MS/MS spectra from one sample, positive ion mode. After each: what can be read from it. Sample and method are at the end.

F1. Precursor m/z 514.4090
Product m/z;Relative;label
89.0614;17;
100.1116;33;
121.0644;63;C8H9O+
133.0859;72;
135.0802;12;
165.0908;53;C10H13O2+
177.1054;31;
209.1138;41;
221.1551;23;C14H21O2+
265.1764;26;
271.1499;32;
315.1802;216;C16H27O6+
371.2440;264;C20H35O6+
385.2582;88;C21H37O6+
427.2973;80;
427.3205;24;
441.3177;148;C25H45O6+ (C4H11N lost)
497.3809;359;C29H53O6+ (NH3 lost)
514.4078;999;C29H56NO6+ (precursor)
Ion formula probably C29H56NO6+. Confidence 0.57. Elutes at 2.6 min.

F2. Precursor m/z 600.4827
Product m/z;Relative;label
89.0617;39;
121.0659;77;C8H9O+
133.0866;107;
165.0916;123;C10H13O2+
177.1125;69;
209.1174;70;C12H17O3+
233.1905;33;
277.2168;119;C18H29O2+
321.2427;30;
359.2068;719;C18H31O7+
471.3315;972;C26H47O7+
583.4563;472;C34H63O7+ (NH3 lost)
600.4815;999;C34H66NO7+ (precursor)
Likely formula C34H62O7 ([M+NH4]+, ion C34H66NO7+). Class: Benzene and substituted derivatives. Confidence 0.99. Elutes at 3.5 min.
Possible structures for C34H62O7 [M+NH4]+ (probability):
- CCCCCCCCOCCOCCOCCOCCOCCOCCOc1ccc(C(C)(C)CC(C)(C)C)cc1 (in silico): 0.10
- CC(C)(C)CC(C)(C)c1ccc(OCCOCCOCCOCCOCCOCCO)c(C(C)(C)CC(C)(C)C)c1 (in silico): 0.09
- none of these: 0.81

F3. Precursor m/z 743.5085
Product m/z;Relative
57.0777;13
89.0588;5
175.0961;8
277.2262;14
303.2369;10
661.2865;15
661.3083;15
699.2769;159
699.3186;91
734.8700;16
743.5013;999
Unknown. Elutes at 2.6 min.

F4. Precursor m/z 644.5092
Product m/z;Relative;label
89.0615;40;
121.0659;53;C8H9O+
133.0868;115;
165.0921;83;C10H13O2+
177.1132;88;
209.1180;69;C12H17O3+
221.1390;32;
233.1912;39;C16H25O+
277.2173;142;C18H29O2+
315.1809;41;C16H27O6+
321.2438;64;C20H33O3+
359.2082;36;
389.3420;50;
403.2336;502;C20H35O8+
515.3581;953;C28H51O8+
627.4833;526;C36H67O8+ (NH3 lost)
644.5079;999;C36H70NO8+ (precursor)
Likely formula C36H66O8 ([M+NH4]+, ion C36H70NO8+). Class: Benzene and substituted derivatives. Confidence 0.92. Elutes at 3.5 min.
Possible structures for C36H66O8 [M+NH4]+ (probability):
- CC(C)(C)CC(C)(C)c1ccc(OCCOCCOCCOCCOCCOCCOCCO)c(C(C)(C)CC(C)(C)C)c1 (in silico): 0.17
- CCCCCCCCOCCOCCOCCOCCOCCOCCOCCOc1ccc(C(C)(C)CC(C)(C)C)cc1 (in silico): 0.05
- none of these: 0.78

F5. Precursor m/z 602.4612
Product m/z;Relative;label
89.0614;14;
121.0659;14;C8H9O+
133.0859;38;
147.0806;10;C10H11O+
165.0913;21;C10H13O2+
177.1130;25;
209.1183;20;C12H17O3+
221.1413;10;
233.1909;8;
235.1684;19;C15H23O2+
277.2156;15;C18H29O2+
279.1998;11;
347.2979;33;
403.2332;107;C20H35O8+
459.2929;28;C24H43O8+
473.3120;164;C25H45O8+
515.3542;120;C28H51O8+ (C5H13N lost)
529.3728;40;C29H53O8+ (C4H11N lost)
585.4373;248;C33H61O8+ (NH3 lost)
600.5489;8;
602.4631;999;C33H64NO8+ (precursor)
Likely formula C33H60O8 ([M+NH4]+, ion C33H64NO8+). Class: Benzene and substituted derivatives. Confidence 0.94. Elutes at 2.5 min.

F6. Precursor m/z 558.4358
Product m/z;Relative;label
89.0619;24;
121.0646;30;C8H9O+
133.0854;37;
149.0964;11;
165.0904;42;C10H13O2+
177.1112;30;
191.1438;12;
209.1159;24;C12H17O3+
221.1416;15;
233.1813;10;
235.1680;19;C15H23O2+
271.1539;15;C14H23O5+
277.2151;23;C18H29O2+
291.2266;12;
321.2527;10;
347.2941;12;
359.2054;209;C18H31O7+
415.2682;23;C22H39O7+
429.2841;242;C23H41O7+
471.3295;179;C26H47O7+ (C5H13N lost)
485.3449;66;C27H49O7+ (C4H11N lost)
541.4075;316;C31H57O7+ (NH3 lost)
558.4346;999;C31H60NO7+ (precursor)
Likely formula C31H56O7 ([M+NH4]+, ion C31H60NO7+). Class: Benzene and substituted derivatives. Confidence 0.97. Elutes at 2.6 min.

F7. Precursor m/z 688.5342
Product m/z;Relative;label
89.0614;36;
121.0653;34;
133.0866;119;
165.0914;59;C10H13O2+
177.1130;100;
209.1179;47;C12H17O3+
221.1390;36;
233.1909;36;C16H25O+
259.2058;29;
277.2170;156;C18H29O2+
321.2433;57;C20H33O3+
359.2075;32;
389.3421;97;
403.2328;31;
447.2595;315;C22H39O9+
515.3588;31;
559.3832;877;C30H55O9+
671.5096;544;C38H71O9+ (NH3 lost)
686.3427;28;
688.5352;999;C38H74NO9+ (precursor)
Likely formula C38H70O9 ([M+NH4]+, ion C38H74NO9+). Class: Benzene and substituted derivatives. Confidence 0.96. Elutes at 3.4 min.
Possible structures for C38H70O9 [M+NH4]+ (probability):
- CC(C)(C)CC(C)(C)c1ccc(OCCOCCOCCOCCOCCOCCOCCOCCO)c(C(C)(C)CC(C)(C)C)c1 (in silico): 0.20
- none of these: 0.80

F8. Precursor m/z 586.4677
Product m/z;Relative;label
89.0626;11;
121.0659;30;C8H9O+
133.0880;43;
135.0835;9;
147.0798;12;C10H11O+
165.0907;38;C10H13O2+
177.1112;19;
209.1146;22;
263.1987;40;C17H27O2+
271.1538;16;C14H23O5+
277.2201;18;
315.1828;16;
345.1801;14;
359.2071;184;C18H31O7+
375.3206;20;
415.2596;12;
415.2787;16;
457.3161;274;C25H45O7+
471.3344;123;C26H47O7+
513.3758;31;C29H53O7+ (C4H11N lost)
569.3434;10;
569.4416;262;C33H61O7+ (NH3 lost)
586.4672;999;C33H64NO7+ (precursor)
Likely formula C33H60O7 ([M+NH4]+, ion C33H64NO7+). Class: Benzene and substituted derivatives. Confidence 0.98. Elutes at 3.3 min.

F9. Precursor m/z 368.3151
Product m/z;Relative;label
57.0726;44;
121.0656;125;C8H9O+
165.0905;78;C10H13O2+
183.1016;999;C10H15O3+
239.1661;179;
295.2300;98;
368.3176;648;C22H42NO3+ (precursor)
Likely formula C22H38O3 ([M+NH4]+, ion C22H42NO3+). Confidence 0.91. Elutes at 2.5 min.

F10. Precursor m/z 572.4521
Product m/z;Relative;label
89.0604;17;
121.0660;21;C8H9O+
133.0860;34;
149.0952;10;
165.0900;29;C10H13O2+
177.1134;24;
209.1164;16;C12H17O3+
219.1742;12;
263.2007;36;C17H27O2+
271.1543;10;
307.2261;11;
315.1752;10;
359.2068;179;C18H31O7+
361.3131;19;
413.2946;11;
415.2663;22;C22H39O7+
443.3032;50;C24H43O7+
457.3160;333;C25H45O7+
471.3333;41;C26H47O7+
499.3634;19;C28H51O7+ (C4H11N lost)
555.4252;305;C32H59O7+ (NH3 lost)
572.4512;999;C32H62NO7+ (precursor)
Likely formula C32H58O7 ([M+NH4]+, ion C32H62NO7+). Class: Benzene and substituted derivatives. Confidence 0.97. Elutes at 3.0 min.
Possible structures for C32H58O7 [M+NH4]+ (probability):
- CCCCCCOCCOCCOCCOCCOCCOCCOc1ccc(C(C)(C)CC(C)(C)C)cc1 (in silico): 0.18
- none of these: 0.82

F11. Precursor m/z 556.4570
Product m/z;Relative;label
89.0609;29;
121.0654;84;C8H9O+
133.0861;77;
165.0913;106;C10H13O2+
177.1122;31;
209.1178;66;C12H17O3+
277.2174;49;C18H29O2+
315.1814;727;C16H27O6+
427.3063;814;C24H43O6+
539.4321;280;C32H59O6+ (NH3 lost)
556.4573;999;C32H62NO6+ (precursor)
Likely formula C32H58O6 ([M+NH4]+, ion C32H62NO6+). Class: Benzene and substituted derivatives. Confidence 0.99. Elutes at 3.6 min.
Possible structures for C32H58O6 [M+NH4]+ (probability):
- CCCCCCCCOCCOCCOCCOCCOCCOc1ccc(C(C)(C)CC(C)(C)C)cc1 (in silico): 0.13
- CCCCC(CC)COCCOCCOCCOCCOCCOc1ccc(C(C)(C)CC(C)(C)C)cc1 (in silico): 0.06
- none of these: 0.81

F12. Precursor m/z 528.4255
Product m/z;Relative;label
89.0615;17;
121.0651;45;C8H9O+
133.0866;45;
165.0914;52;C10H13O2+
177.1117;26;
209.1184;38;C12H17O3+
219.1733;24;C15H23O+
263.2013;39;C17H27O2+
315.1796;335;C16H27O6+
413.2901;489;C23H41O6+
511.4001;214;C30H55O6+ (NH3 lost)
528.4249;999;C30H58NO6+ (precursor)
Likely formula C30H54O6 ([M+NH4]+, ion C30H58NO6+). Confidence 0.99. Elutes at 3.2 min.

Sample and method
Sample origin: Rattus norvegicus
Run details: method: positive mode; material: isolated skeletal muscle mitochondria (gastrocnemius); treatment: rest (no exercise); strain: low capacity runner (LCR)
Project: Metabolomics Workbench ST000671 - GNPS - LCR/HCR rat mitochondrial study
Tags: Metabolomics Workbench, ST000671, MS analysis
